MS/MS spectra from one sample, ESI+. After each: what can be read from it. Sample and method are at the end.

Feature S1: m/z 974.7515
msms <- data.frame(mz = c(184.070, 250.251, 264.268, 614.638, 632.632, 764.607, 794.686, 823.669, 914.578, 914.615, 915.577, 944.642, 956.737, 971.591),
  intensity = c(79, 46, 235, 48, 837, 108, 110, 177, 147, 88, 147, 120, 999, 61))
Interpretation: Ion C54H104NO13+, likely [M+H]+ of C54H103NO13; structure open. Class: Sphingolipids. tR 492 s.
Annotated peaks: m/z 250.251 C17H32N+ | m/z 264.268 C18H34N+ | m/z 632.632 C42H82NO2+ | m/z 794.686 C48H92NO7+ (C6H12O6 lost) | m/z 823.669 C49H91O9+ (C5H13NO4 lost) | m/z 956.737 C54H102NO12+ (H2O lost)

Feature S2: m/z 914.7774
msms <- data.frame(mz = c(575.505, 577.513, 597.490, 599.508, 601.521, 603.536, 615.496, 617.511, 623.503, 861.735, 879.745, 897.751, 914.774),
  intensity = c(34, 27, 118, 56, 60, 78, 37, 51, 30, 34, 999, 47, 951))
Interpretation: Ion formula probably C57H104NO7+. tR 550 s.
Annotated peaks: m/z 597.490 C39H65O4+ | m/z 601.521 C39H69O4+ | m/z 603.536 C39H71O4+ | m/z 617.511 C39H69O5+ | m/z 879.745 C57H99O6+ (H2O + NH3 lost) | m/z 897.751 C57H101O7+ (NH3 lost) | m/z 914.774 C57H104NO7+ (precursor)

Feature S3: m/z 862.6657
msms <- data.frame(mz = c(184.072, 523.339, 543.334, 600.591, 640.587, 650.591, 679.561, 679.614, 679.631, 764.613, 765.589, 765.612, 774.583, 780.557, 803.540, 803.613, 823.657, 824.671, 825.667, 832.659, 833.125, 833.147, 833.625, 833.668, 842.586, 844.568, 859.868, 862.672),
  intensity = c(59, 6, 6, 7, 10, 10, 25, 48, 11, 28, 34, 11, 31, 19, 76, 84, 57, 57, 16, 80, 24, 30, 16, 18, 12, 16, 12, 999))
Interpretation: Precursor ion composition C51H93NO7P+; no structure assigned. tR 489 s.
Annotated peaks: m/z 184.072 C5H15NO4P+ | m/z 600.591 C37H78NO4+ | m/z 765.612 C46H86O6P+ (C5H7NO lost) | m/z 774.583 C46H81NO6P+ (C5H12O lost) | m/z 823.657 C49H92O7P+ (C2HN lost) | m/z 832.659 C50H91NO6P+ (CH2O lost) | m/z 862.672 C51H93NO7P+ (precursor)

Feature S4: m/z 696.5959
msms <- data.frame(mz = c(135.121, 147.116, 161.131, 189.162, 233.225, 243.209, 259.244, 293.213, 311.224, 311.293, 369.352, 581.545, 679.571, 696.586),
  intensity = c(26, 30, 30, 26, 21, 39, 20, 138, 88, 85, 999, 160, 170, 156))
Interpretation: Ion C45H78NO4+, likely [M+NH4]+ of C45H74O4; structure open. Class: Steroids and steroid derivatives. tR 529 s.
Annotated peaks: m/z 311.293 C20H39O2+ | m/z 369.352 C27H45+ | m/z 581.545 C37H73O4+ (C8H5N lost) | m/z 696.586 C45H78NO4+ (precursor)

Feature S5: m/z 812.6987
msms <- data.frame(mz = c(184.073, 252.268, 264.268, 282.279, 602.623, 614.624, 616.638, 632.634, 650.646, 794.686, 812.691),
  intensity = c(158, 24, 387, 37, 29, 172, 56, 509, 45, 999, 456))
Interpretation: Fragments are those of a hexosylceramide. Mass fits HexCer 18:1;O2/24:0, C48H93NO8, as [M+H]+. Double-bond positions are not determined. tR 503 s.
Annotated peaks: m/z 264.268 C18H34N+ | m/z 614.624 C42H80NO+ (C6H14O7 lost) | m/z 616.638 C42H82NO+ (C6H12O7 lost) | m/z 632.634 C42H82NO2+ (C6H12O6 lost) | m/z 650.646 C42H84NO3+ (C6H10O5 lost) | m/z 794.686 C48H92NO7+ (H2O lost) | m/z 812.691 C48H94NO8+ (precursor)

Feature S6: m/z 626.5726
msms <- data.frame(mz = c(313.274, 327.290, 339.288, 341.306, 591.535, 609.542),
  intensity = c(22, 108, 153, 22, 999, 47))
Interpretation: Ion C38H76NO5+, likely [M+NH4]+ of C38H72O5; structure open. Class: Glycerolipids. tR 495 s.
Annotated peaks: m/z 327.290 C20H39O3+ | m/z 339.288 C21H39O3+ | m/z 591.535 C38H71O4+ (H2O + NH3 lost) | m/z 609.542 C38H73O5+ (NH3 lost)

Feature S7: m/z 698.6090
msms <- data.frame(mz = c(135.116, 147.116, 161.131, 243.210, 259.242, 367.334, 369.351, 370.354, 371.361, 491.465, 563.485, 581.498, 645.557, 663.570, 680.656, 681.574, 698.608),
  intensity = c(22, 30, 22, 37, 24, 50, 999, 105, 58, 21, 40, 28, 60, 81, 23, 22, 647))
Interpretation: Ion C45H80NO4+, likely [M+NH4]+ of C45H76O4; structure open. Class: Steroids and steroid derivatives. tR 526 s.
Annotated peaks: m/z 367.334 C27H43+ | m/z 369.351 C27H45+ | m/z 645.557 C45H73O2+ (2 H2O + NH3 lost) | m/z 663.570 C45H75O3+ (H2O + NH3 lost) | m/z 698.608 C45H80NO4+ (precursor)

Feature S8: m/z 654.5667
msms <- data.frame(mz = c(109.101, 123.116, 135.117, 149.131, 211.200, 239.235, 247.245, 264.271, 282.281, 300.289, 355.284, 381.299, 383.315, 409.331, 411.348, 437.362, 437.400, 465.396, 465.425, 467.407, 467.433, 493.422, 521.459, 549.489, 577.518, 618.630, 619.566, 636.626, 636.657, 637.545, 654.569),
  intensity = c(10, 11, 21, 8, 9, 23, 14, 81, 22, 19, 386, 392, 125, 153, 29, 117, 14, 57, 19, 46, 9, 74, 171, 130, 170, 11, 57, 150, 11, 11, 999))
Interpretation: Composition C39H76NO6+; not identified further. Class: Glycerolipids. tR 503 s.
Annotated peaks: m/z 135.117 C10H15+ | m/z 239.235 C16H31O+ | m/z 300.289 C18H38NO2+ | m/z 355.284 C21H39O4+ | m/z 381.299 C23H41O4+ | m/z 383.315 C23H43O4+ | m/z 409.331 C25H45O4+ | m/z 411.348 C25H47O4+ | m/z 437.362 C27H49O4+ | m/z 465.396 C29H53O4+ (C10H23NO2 lost) | m/z 467.407 C29H55O4+ (C10H21NO2 lost) | m/z 493.422 C31H57O4+ (C8H19NO2 lost) | m/z 549.489 C35H65O4+ (C4H11NO2 lost) | m/z 577.518 C37H69O4+ (C2H7NO2 lost) | m/z 654.569 C39H76NO6+ (precursor)

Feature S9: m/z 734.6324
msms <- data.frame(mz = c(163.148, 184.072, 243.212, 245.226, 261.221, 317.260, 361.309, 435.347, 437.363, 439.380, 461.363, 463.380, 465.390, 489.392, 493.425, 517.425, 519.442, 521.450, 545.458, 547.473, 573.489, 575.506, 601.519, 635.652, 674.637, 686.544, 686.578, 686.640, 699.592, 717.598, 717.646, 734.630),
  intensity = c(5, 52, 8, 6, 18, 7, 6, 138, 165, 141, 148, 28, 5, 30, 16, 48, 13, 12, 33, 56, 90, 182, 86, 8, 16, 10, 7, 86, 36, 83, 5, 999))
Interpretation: Composition C45H84NO6+; not identified further. Class: Glycerolipids. tR 542 s.
Annotated peaks: m/z 261.221 C18H29O+ | m/z 435.347 C27H47O4+ | m/z 437.363 C27H49O4+ | m/z 439.380 C27H51O4+ | m/z 461.363 C29H49O4+ | m/z 463.380 C29H51O4+ | m/z 489.392 C31H53O4+ | m/z 493.425 C31H57O4+ | m/z 517.425 C33H57O4+ | m/z 519.442 C33H59O4+ | m/z 545.458 C35H61O4+ (C10H23NO2 lost) | m/z 547.473 C35H63O4+ (C10H21NO2 lost) | m/z 573.489 C37H65O4+ (C8H19NO2 lost) | m/z 575.506 C37H67O4+ (C8H17NO2 lost) | m/z 601.519 C39H69O4+ (C6H15NO2 lost) | m/z 699.592 C45H79O5+ (H2O + NH3 lost) | m/z 717.598 C45H81O6+ (NH3 lost) | m/z 734.630 C45H84NO6+ (precursor)

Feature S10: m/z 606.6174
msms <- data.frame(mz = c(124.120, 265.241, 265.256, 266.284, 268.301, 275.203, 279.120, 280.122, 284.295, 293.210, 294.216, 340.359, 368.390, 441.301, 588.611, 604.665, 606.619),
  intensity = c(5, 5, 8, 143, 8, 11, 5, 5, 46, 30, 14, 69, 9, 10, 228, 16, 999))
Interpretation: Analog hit: Cer 40:0;O2 | [M+H]+ | delta -18.0106 | -H2O. That gives C40H80NO2+. The link is tentative. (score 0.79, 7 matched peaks). tR 518 s.
Annotated peaks: m/z 266.284 C18H36N+ | m/z 268.301 C18H38N+ | m/z 284.295 C18H38NO+ | m/z 340.359 C22H46NO+ | m/z 368.390 C24H50NO+ | m/z 588.611 C40H78NO+ (H2O lost) | m/z 606.619 C40H80NO2+ (precursor)

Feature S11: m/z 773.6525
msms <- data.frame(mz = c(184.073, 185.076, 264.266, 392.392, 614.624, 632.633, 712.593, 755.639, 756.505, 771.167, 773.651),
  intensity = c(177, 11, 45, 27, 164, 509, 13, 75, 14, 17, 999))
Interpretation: Composition C44H90N2O6P+; not identified further. Class: Organic phosphoric acids and derivatives. tR 501 s.
Annotated peaks: m/z 184.073 C5H15NO4P+ | m/z 264.266 C18H34N+ | m/z 614.624 C42H80NO+ (C2H10NO5P lost) | m/z 632.633 C42H82NO2+ (C2H8NO4P lost) | m/z 755.639 C44H88N2O5P+ (H2O lost) | m/z 773.651 C44H90N2O6P+ (precursor)

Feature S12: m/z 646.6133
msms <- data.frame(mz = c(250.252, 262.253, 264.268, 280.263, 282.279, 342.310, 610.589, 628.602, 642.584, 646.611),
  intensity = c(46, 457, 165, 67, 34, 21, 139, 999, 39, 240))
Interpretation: Ion C42H80NO3+, likely [M+H]+ of C42H79NO3; structure open. Class: Sphingolipids. tR 486 s.
Annotated peaks: m/z 250.252 C17H32N+ | m/z 262.253 C18H32N+ | m/z 264.268 C18H34N+ | m/z 280.263 C18H34NO+ | m/z 610.589 C42H76NO+ (2 H2O lost) | m/z 628.602 C42H78NO2+ (H2O lost) | m/z 646.611 C42H80NO3+ (precursor)

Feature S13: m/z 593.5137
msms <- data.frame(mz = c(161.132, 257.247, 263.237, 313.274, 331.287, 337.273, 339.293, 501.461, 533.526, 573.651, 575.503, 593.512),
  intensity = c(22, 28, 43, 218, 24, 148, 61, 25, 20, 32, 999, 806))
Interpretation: Ion C37H69O5+, likely [M+H]+ of C37H68O5; structure open. Class: Glycerolipids. tR 459 s.
Annotated peaks: m/z 263.237 C18H31O+ | m/z 313.274 C19H37O3+ | m/z 337.273 C21H37O3+ | m/z 575.503 C37H67O4+ (H2O lost) | m/z 593.512 C37H69O5+ (precursor)

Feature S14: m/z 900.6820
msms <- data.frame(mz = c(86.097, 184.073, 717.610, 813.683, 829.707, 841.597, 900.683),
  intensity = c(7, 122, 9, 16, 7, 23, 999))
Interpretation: Ion C54H95NO7P+, likely [M+H]+ of C54H94NO7P; structure open. Class: Glycerophospholipids. tR 482 s.
Annotated peaks: m/z 86.097 C5H12N+ | m/z 184.073 C5H15NO4P+ | m/z 900.683 C54H95NO7P+ (precursor)

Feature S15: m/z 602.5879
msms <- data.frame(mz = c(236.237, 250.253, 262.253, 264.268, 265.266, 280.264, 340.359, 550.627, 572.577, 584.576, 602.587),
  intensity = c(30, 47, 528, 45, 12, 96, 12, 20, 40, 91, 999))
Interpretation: Composition C40H76NO2+; not identified further. Class: Fatty Acyls. tR 488 s.
Annotated peaks: m/z 236.237 C16H30N+ | m/z 250.253 C17H32N+ | m/z 262.253 C18H32N+ | m/z 264.268 C18H34N+ | m/z 280.264 C18H34NO+ | m/z 572.577 C39H74NO+ (CH2O lost) | m/z 584.576 C40H74NO+ (H2O lost) | m/z 602.587 C40H76NO2+ (precursor)

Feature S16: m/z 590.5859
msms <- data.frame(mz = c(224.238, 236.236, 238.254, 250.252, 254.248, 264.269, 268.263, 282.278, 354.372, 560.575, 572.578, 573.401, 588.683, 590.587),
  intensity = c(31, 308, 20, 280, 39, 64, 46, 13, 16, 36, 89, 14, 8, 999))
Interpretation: Composition C39H76NO2+; not identified further. Class: Sphingolipids. tR 495 s.
Annotated peaks: m/z 224.238 C15H30N+ | m/z 236.236 C16H30N+ | m/z 238.254 C16H32N+ | m/z 250.252 C17H32N+ | m/z 254.248 C16H32NO+ | m/z 264.269 C18H34N+ | m/z 268.263 C17H34NO+ | m/z 282.278 C18H36NO+ | m/z 354.372 C23H48NO+ | m/z 560.575 C38H74NO+ (CH2O lost) | m/z 572.578 C39H74NO+ (H2O lost) | m/z 590.587 C39H76NO2+ (precursor)

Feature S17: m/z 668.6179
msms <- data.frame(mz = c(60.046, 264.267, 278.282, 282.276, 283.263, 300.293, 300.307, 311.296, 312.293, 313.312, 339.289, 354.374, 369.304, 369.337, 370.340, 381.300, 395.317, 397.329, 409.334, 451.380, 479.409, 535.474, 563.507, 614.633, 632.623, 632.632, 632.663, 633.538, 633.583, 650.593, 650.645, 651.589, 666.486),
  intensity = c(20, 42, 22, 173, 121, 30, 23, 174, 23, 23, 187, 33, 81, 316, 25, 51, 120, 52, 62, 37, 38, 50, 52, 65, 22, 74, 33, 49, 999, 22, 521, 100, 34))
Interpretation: Lipid: DG 18:1_20:0 (C41H78O5, [M+NH4]+). tR 515 s.
Annotated peaks: m/z 264.267 C18H34N+ | m/z 283.263 C18H35O2+ | m/z 311.296 C20H39O2+ | m/z 339.289 C21H39O3+ | m/z 369.337 C23H45O3+ | m/z 397.329 C24H45O4+ | m/z 633.583 C41H77O4+ (H2O + NH3 lost) | m/z 651.589 C41H79O5+ (NH3 lost)

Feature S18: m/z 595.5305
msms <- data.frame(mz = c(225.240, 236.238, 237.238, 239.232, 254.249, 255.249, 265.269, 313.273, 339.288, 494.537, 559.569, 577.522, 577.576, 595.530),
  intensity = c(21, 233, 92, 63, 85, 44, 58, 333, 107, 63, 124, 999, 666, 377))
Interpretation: Ion C37H71O5+, likely [M+H]+ of C37H70O5; structure open. Class: Glycerolipids. tR 483 s.
Annotated peaks: m/z 313.273 C19H37O3+ | m/z 339.288 C21H39O3+ | m/z 577.522 C37H69O4+ (H2O lost) | m/z 595.530 C37H71O5+ (precursor)

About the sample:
Preparation in this study: Serum lipid extraction.
Study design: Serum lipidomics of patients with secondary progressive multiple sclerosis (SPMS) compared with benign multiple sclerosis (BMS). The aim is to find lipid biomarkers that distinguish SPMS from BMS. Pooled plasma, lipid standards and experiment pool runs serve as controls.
Run details: method: LC-QTOF positive mode; run type: pooled QC
Study: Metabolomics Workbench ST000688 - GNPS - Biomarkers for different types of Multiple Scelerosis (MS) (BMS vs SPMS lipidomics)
